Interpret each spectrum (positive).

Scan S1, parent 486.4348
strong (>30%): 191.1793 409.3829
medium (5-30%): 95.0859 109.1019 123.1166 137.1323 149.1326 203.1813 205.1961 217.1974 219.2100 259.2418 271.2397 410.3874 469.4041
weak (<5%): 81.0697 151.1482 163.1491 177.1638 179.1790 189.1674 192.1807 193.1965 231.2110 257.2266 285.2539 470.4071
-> Likely formula C32H52O2 ([M+NH4]+, ion C32H56NO2+). Class: Prenol lipids. Confidence 0.94. Eluted at 1130 s.
Peak formulas, by exact mass: 469.4041 C32H53O2+ (loss of NH3); 409.3829 C30H49+ (loss of C2H7NO2); 259.2418 C19H31+; 219.2100 C16H27+; 205.1961 C15H25+; 151.1482 C11H19+; 137.1323 C10H17+; 109.1019 C8H13+; 95.0859 C7H11+
Chance of each structure for C32H52O2 [M+NH4]+: lupeol acetate, C=C(C)C1CCC2(C)CCC3(C)C(CCC4C5(C)CCC(OC(C)=O)C(C)(C)C5CCC43C)C12 (0.19); taraxasterol acetate, C=C1CCC2(C)CCC3(C)C(CCC4C5(C)CCC(OC(C)=O)C(C)(C)C5CCC43C)C2C1C (0.12); Germanicol acetate, CC(=O)OC1CCC2(C)C(CCC3(C)C2CCC2C4=CC(C)(C)CCC4(C)CCC23C)C1(C)C (0.09); other (0.60)

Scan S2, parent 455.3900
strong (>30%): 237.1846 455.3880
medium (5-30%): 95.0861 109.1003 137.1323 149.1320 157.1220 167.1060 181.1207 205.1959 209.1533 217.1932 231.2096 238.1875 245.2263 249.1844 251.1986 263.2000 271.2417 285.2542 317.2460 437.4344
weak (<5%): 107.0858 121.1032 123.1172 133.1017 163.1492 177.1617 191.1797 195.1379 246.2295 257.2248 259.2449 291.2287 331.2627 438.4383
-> The ion is C31H51O2+. Confidence 1.00. Eluted at 1098 s.
Peak formulas, by exact mass: 455.3880 C31H51O2+ precursor; 331.2627 C22H35O2+; 317.2460 C21H33O2+; 271.2417 C20H31+; 263.2000 C17H27O2+; 257.2248 C19H29+; 249.1844 C16H25O2+; 245.2263 C18H29+; 237.1846 C15H25O2+; 231.2096 C17H27+; 209.1533 C13H21O2+; 205.1959 C15H25+; 195.1379 C12H19O2+; 167.1060 C10H15O2+; 157.1220 C9H17O2+; 137.1323 C10H17+; 109.1003 C8H13+; 107.0858 C8H11+; 95.0861 C7H11+

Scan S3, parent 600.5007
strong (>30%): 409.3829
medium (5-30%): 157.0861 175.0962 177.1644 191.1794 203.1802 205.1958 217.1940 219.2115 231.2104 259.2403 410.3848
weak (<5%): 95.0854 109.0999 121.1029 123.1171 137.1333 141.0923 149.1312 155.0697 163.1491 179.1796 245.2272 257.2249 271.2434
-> Likely formula C38H62O4 ([M+NH4]+, ion C38H66NO4+). Class: Prenol lipids. Confidence 0.98. Eluted at 1105 s.
Peak formulas, by exact mass: 409.3829 C30H49+; 231.2104 C17H27+; 219.2115 C16H27+; 217.1940 C16H25+; 205.1958 C15H25+; 177.1644 C13H21+; 175.0962 C8H15O4+; 157.0861 C8H13O3+; 137.1333 C10H17+; 95.0854 C7H11+

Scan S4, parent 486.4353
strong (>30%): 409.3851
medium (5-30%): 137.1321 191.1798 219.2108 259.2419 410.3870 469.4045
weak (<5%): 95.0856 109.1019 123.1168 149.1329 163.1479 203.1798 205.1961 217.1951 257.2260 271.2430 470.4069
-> Likely formula C32H52O2 ([M+NH4]+, ion C32H56NO2+). Class: Prenol lipids. Confidence 0.94. Eluted at 1128 s.
Peak formulas, by exact mass: 469.4045 C32H53O2+ (loss of NH3); 409.3851 C30H49+ (loss of C2H7NO2); 259.2419 C19H31+; 219.2108 C16H27+; 205.1961 C15H25+; 137.1321 C10H17+
Chance of each structure for C32H52O2 [M+NH4]+: lupeol acetate, C=C(C)C1CCC2(C)CCC3(C)C(CCC4C5(C)CCC(OC(C)=O)C(C)(C)C5CCC43C)C12 (0.19); taraxasterol acetate, C=C1CCC2(C)CCC3(C)C(CCC4C5(C)CCC(OC(C)=O)C(C)(C)C5CCC43C)C2C1C (0.12); Germanicol acetate, CC(=O)OC1CCC2(C)C(CCC3(C)C2CCC2C4=CC(C)(C)CCC4(C)CCC23C)C1(C)C (0.09); other (0.60)

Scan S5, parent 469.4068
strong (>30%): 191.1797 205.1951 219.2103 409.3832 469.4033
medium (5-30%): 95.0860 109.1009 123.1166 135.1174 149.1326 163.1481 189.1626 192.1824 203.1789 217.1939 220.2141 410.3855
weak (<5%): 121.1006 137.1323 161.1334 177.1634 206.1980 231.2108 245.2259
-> The ion is C32H53O2+. Class: Prenol lipids. Confidence 0.99. Eluted at 1128 s.
Peak formulas, by exact mass: 469.4033 C32H53O2+ precursor; 409.3832 C30H49+ (loss of C2H4O2); 219.2103 C16H27+; 217.1939 C16H25+; 205.1951 C15H25+; 109.1009 C8H13+; 95.0860 C7H11+

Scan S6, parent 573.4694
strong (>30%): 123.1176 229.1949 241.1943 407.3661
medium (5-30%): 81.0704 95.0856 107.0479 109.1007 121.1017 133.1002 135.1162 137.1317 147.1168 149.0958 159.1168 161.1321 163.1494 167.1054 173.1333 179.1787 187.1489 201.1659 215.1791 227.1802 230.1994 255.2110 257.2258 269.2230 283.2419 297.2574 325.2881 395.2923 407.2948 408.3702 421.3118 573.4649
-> The ion is C40H61O2+. Confidence 0.91. Eluted at 1124 s.
Peak formulas, by exact mass: 573.4649 C40H61O2+ precursor; 421.3118 C29H41O2+; 407.3661 C30H47+; 407.2948 C28H39O2+; 395.2923 C27H39O2+; 325.2881 C24H37+; 297.2574 C22H33+; 283.2419 C21H31+; 257.2258 C19H29+; 255.2110 C19H27+; 241.1943 C18H25+; 229.1949 C17H25+; 227.1802 C17H23+; 215.1791 C16H23+; 187.1489 C14H19+; 179.1787 C13H23+; 173.1333 C13H17+; 159.1168 C12H15+; 149.0958 C10H13O+; 147.1168 C11H15+; 137.1317 C10H17+; 109.1007 C8H13+; 95.0856 C7H11+; 81.0704 C6H9+

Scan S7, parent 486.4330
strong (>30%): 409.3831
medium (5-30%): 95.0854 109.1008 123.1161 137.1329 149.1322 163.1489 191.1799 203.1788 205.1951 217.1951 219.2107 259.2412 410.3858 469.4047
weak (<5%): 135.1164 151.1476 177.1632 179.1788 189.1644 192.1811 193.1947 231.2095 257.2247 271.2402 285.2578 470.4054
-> The ion is C32H56NO2+. Class: Prenol lipids. Confidence 0.99. Eluted at 1126 s.
Peak formulas, by exact mass: 469.4047 C32H53O2+ (loss of NH3); 409.3831 C30H49+ (loss of C2H7NO2); 259.2412 C19H31+; 219.2107 C16H27+; 217.1951 C16H25+; 205.1951 C15H25+; 137.1329 C10H17+; 109.1008 C8H13+; 95.0854 C7H11+

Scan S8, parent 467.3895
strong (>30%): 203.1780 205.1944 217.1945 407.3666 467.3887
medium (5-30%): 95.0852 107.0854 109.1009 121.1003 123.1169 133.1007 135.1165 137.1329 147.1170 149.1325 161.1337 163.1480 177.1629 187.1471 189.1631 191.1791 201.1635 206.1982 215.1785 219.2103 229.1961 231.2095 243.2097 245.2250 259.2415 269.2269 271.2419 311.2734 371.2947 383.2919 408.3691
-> The ion is C32H51O2+. Class: Prenol lipids. Confidence 1.00. Eluted at 1101 s.
Peak formulas, by exact mass: 467.3887 C32H51O2+ precursor; 407.3666 C30H47+ (loss of C2H4O2); 371.2947 C25H39O2+ (loss of C7H12); 311.2734 C23H35+; 271.2419 C20H31+; 269.2269 C20H29+; 259.2415 C19H31+; 245.2250 C18H29+; 243.2097 C18H27+; 231.2095 C17H27+; 229.1961 C17H25+; 219.2103 C16H27+; 217.1945 C16H25+; 215.1785 C16H23+; 205.1944 C15H25+; 201.1635 C15H21+; 187.1471 C14H19+; 177.1629 C13H21+; 147.1170 C11H15+; 137.1329 C10H17+; 109.1009 C8H13+; 107.0854 C8H11+; 95.0852 C7H11+

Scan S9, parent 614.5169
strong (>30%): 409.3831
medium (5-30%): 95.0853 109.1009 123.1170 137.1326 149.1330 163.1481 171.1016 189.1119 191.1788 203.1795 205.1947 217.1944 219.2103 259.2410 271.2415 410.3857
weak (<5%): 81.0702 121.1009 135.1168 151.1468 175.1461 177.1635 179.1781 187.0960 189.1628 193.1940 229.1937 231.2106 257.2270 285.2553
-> Likely formula C39H64O4 ([M+NH4]+, ion C39H68NO4+). Class: Prenol lipids. Confidence 0.98. Eluted at 1103 s.
Peak formulas, by exact mass: 409.3831 C30H49+; 271.2415 C20H31+; 259.2410 C19H31+; 219.2103 C16H27+; 217.1944 C16H25+; 205.1947 C15H25+; 189.1119 C9H17O4+; 177.1635 C13H21+; 171.1016 C9H15O3+; 137.1326 C10H17+; 109.1009 C8H13+; 95.0853 C7H11+

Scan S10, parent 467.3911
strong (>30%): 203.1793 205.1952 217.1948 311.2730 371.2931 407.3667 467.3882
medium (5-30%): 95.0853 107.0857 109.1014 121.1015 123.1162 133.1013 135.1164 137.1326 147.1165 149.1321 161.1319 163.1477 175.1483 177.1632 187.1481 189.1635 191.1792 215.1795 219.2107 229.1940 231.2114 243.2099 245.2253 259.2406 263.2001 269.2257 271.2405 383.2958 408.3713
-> The ion is C32H51O2+. Confidence 1.00. Eluted at 1102 s.
Peak formulas, by exact mass: 467.3882 C32H51O2+ precursor; 407.3667 C30H47+ (loss of C2H4O2); 383.2958 C26H39O2+ (loss of C6H12); 371.2931 C25H39O2+ (loss of C7H12); 311.2730 C23H35+; 271.2405 C20H31+; 269.2257 C20H29+; 263.2001 C17H27O2+; 259.2406 C19H31+; 245.2253 C18H29+; 243.2099 C18H27+; 231.2114 C17H27+; 229.1940 C17H25+; 219.2107 C16H27+; 217.1948 C16H25+; 215.1795 C16H23+; 205.1952 C15H25+; 187.1481 C14H19+; 177.1632 C13H21+; 147.1165 C11H15+; 137.1326 C10H17+; 109.1014 C8H13+; 107.0857 C8H11+; 95.0853 C7H11+

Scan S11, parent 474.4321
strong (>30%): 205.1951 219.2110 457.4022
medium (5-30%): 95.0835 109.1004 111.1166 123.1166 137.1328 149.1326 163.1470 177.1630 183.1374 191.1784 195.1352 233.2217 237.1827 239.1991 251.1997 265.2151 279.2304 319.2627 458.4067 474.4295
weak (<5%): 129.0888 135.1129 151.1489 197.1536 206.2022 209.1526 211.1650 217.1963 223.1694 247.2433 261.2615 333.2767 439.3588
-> The ion is C31H56NO2+. Confidence 0.99. Eluted at 1114 s.
Peak formulas, by exact mass: 474.4295 C31H56NO2+ precursor; 457.4022 C31H53O2+ (loss of NH3); 319.2627 C21H35O2+; 279.2304 C18H31O2+; 265.2151 C17H29O2+; 251.1997 C16H27O2+; 239.1991 C15H27O2+; 219.2110 C16H27+; 209.1526 C13H21O2+; 205.1951 C15H25+; 197.1536 C12H21O2+; 183.1374 C11H19O2+; 177.1630 C13H21+; 151.1489 C11H19+; 137.1328 C10H17+; 111.1166 C8H15+; 109.1004 C8H13+

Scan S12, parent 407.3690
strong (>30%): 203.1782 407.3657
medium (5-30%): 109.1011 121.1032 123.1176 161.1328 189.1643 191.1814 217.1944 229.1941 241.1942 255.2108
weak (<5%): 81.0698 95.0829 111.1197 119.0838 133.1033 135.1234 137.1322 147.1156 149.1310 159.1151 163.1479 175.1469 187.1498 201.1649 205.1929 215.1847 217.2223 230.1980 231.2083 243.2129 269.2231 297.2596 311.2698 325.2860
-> The ion is C30H47+. Confidence 0.96. Eluted at 1118 s.
Peak formulas, by exact mass: 407.3657 C30H47+ precursor; 255.2108 C19H27+; 241.1942 C18H25+; 229.1941 C17H25+; 217.1944 C16H25+; 201.1649 C15H21+; 137.1322 C10H17+; 109.1011 C8H13+; 81.0698 C6H9+
Chance of each structure for C30H50O2 [M+H-2H2O]+: Betulin, C=C(C)C1CCC2(CO)CCC3(C)C(CCC4C5(C)CCC(O)C(C)(C)C5CCC43C)C12 (0.13); other (0.87)

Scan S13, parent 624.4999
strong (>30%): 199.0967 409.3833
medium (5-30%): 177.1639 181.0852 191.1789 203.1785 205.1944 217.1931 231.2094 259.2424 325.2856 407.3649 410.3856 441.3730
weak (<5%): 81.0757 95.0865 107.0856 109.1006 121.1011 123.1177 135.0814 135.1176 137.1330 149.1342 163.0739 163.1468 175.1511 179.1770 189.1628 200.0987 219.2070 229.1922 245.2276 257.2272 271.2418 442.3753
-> Likely formula C40H62O4 ([M+NH4]+, ion C40H66NO4+). Confidence 0.99. Eluted at 1120 s.
Peak formulas, by exact mass: 441.3730 C30H49O2+; 409.3833 C30H49+; 407.3649 C30H47+; 259.2424 C19H31+; 231.2094 C17H27+; 205.1944 C15H25+; 199.0967 C10H15O4+; 181.0852 C10H13O3+; 177.1639 C13H21+; 137.1330 C10H17+; 109.1006 C8H13+

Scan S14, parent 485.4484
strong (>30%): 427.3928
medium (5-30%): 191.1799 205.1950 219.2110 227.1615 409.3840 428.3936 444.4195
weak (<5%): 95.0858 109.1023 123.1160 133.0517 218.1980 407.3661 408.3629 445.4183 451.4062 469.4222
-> Tentative composition C32H57N2O+. Confidence 0.53. Eluted at 1097 s.
Peak formulas, by exact mass: 444.4195 C30H54NO+ (loss of C2H3N); 427.3928 C30H51O+ (loss of C2H6N2); 409.3840 C30H49+ (loss of C2H8N2O); 219.2110 C16H27+; 205.1950 C15H25+; 95.0858 C7H11+

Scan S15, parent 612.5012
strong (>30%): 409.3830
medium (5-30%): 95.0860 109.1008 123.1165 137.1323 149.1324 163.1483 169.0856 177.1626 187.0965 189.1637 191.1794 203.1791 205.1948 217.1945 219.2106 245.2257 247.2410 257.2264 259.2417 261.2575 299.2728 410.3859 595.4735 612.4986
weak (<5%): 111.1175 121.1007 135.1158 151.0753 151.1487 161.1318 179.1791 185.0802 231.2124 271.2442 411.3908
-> Likely formula C39H62O4 ([M+NH4]+, ion C39H66NO4+). Confidence 0.86. Eluted at 1104 s.
Peak formulas, by exact mass: 612.4986 C39H66NO4+ precursor; 595.4735 C39H63O4+ (loss of NH3); 409.3830 C30H49+; 299.2728 C22H35+; 261.2575 C19H33+; 259.2417 C19H31+; 257.2264 C19H29+; 247.2410 C18H31+; 245.2257 C18H29+; 219.2106 C16H27+; 217.1945 C16H25+; 205.1948 C15H25+; 187.0965 C9H15O4+; 169.0856 C9H13O3+; 151.0753 C9H11O2+; 137.1323 C10H17+; 109.1008 C8H13+; 95.0860 C7H11+

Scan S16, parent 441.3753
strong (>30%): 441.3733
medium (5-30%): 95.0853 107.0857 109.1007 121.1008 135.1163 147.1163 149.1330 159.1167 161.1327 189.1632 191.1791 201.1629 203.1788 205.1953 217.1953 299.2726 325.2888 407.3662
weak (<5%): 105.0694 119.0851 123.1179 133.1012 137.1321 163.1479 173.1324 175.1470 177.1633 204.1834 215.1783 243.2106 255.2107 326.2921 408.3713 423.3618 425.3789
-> The ion is C30H49O2+. Confidence 1.00. Eluted at 1107 s.
Peak formulas, by exact mass: 441.3733 C30H49O2+ precursor; 423.3618 C30H47O+ (loss of H2O); 325.2888 C24H37+; 299.2726 C22H35+; 255.2107 C19H27+; 243.2106 C18H27+; 217.1953 C16H25+; 215.1783 C16H23+; 205.1953 C15H25+; 201.1629 C15H21+; 177.1633 C13H21+; 173.1324 C13H17+; 159.1167 C12H15+; 147.1163 C11H15+; 137.1321 C10H17+; 119.0851 C9H11+; 109.1007 C8H13+; 107.0857 C8H11+; 105.0694 C8H9+; 95.0853 C7H11+

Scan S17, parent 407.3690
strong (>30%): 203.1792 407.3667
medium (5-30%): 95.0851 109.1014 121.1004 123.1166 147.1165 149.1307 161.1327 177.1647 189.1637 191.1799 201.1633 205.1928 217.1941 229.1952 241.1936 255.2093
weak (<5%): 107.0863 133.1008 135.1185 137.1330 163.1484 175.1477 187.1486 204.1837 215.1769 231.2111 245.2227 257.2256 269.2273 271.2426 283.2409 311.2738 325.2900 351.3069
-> The ion is C30H47+. Confidence 0.96. Eluted at 1116 s.
Peak formulas, by exact mass: 407.3667 C30H47+ precursor; 325.2900 C24H37+ (loss of C6H10); 311.2738 C23H35+ (loss of C7H12); 283.2409 C21H31+; 271.2426 C20H31+; 269.2273 C20H29+; 257.2256 C19H29+; 255.2093 C19H27+; 231.2111 C17H27+; 229.1952 C17H25+; 217.1941 C16H25+; 201.1633 C15H21+; 187.1486 C14H19+; 177.1647 C13H21+; 147.1165 C11H15+; 137.1330 C10H17+; 109.1014 C8H13+; 107.0863 C8H11+; 95.0851 C7H11+
Chance of each structure for C30H50O2 [M+H-2H2O]+: Betulin, C=C(C)C1CCC2(CO)CCC3(C)C(CCC4C5(C)CCC(O)C(C)(C)C5CCC43C)C12 (0.13); other (0.87)

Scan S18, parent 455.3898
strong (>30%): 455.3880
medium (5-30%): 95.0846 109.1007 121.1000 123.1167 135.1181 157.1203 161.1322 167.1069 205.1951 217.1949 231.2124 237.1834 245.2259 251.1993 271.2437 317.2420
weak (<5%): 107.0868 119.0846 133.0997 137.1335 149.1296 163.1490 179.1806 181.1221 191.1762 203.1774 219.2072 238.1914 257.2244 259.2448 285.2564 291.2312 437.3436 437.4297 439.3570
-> The ion is C31H51O2+. Confidence 1.00. Eluted at 1123 s.
Peak formulas, by exact mass: 455.3880 C31H51O2+ precursor; 439.3570 C30H47O2+ (loss of CH4); 291.2312 C19H31O2+; 285.2564 C21H33+; 251.1993 C16H27O2+; 245.2259 C18H29+; 217.1949 C16H25+; 205.1951 C15H25+; 181.1221 C11H17O2+; 167.1069 C10H15O2+; 119.0846 C9H11+; 109.1007 C8H13+; 95.0846 C7H11+

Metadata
Source given for the study: eudicotyledons
Instrument: Maxis II q-TOF
Preparation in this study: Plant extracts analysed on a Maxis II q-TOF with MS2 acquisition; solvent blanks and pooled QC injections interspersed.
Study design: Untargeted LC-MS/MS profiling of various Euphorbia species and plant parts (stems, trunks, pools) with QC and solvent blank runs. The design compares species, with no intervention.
Title: Various plant parts
